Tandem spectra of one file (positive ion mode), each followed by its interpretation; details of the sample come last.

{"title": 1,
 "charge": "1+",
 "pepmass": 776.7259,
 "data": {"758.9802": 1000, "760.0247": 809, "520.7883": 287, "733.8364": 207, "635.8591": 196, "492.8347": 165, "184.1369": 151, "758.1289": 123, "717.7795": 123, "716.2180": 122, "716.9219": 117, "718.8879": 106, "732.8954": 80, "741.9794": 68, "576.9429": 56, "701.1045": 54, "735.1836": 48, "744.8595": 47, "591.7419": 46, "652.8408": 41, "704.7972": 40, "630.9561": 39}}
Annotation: Unassigned. Observed at 4513 s.

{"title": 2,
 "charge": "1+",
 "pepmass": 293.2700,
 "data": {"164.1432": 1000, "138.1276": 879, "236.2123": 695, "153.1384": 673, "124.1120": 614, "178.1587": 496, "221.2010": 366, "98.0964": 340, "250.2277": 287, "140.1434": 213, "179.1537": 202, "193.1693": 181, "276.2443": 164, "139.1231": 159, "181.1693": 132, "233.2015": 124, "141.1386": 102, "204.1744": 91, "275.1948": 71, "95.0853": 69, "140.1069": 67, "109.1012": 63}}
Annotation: Likely formula C17H32N4 ([M+H]+, ion C17H33N4+). Confidence 0.94. Observed at 4770 s.
Assigned peaks: 95.0853 C7H11+ | 98.0964 C6H12N+ | 109.1012 C8H13+ | 124.1120 C8H14N+ | 138.1276 C9H16N+ | 139.1231 C8H15N2+ | 140.1434 C9H18N+ | 141.1386 C8H17N2+ | 153.1384 C9H17N2+ | 164.1432 C11H18N+ | 178.1587 C12H20N+ | 179.1537 C11H19N2+ | 181.1693 C11H21N2+ | 193.1693 C12H21N2+ | 204.1744 C14H22N+ (loss of C3H11N3) | 221.2010 C14H25N2+ (loss of C3H8N2) | 233.2015 C15H25N2+ (loss of C2H8N2) | 236.2123 C14H26N3+ (loss of C3H7N) | 250.2277 C15H28N3+ (loss of C2H5N) | 276.2443 C17H30N3+ (loss of NH3)

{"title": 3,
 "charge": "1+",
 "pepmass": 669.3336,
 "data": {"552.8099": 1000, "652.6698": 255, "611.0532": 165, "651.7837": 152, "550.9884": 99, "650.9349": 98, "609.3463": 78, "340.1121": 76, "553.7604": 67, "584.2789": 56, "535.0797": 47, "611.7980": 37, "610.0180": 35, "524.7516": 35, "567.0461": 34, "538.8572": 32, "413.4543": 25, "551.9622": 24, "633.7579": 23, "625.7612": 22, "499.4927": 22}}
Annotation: Not annotated. Observed at 4773 s.

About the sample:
Sample origin: Homo sapiens
Mass spectrometer: LTQ Orbitrap Velos
Time: 48 h
Treatment: mock infection
Material: primary human airway epithelial cells
Method: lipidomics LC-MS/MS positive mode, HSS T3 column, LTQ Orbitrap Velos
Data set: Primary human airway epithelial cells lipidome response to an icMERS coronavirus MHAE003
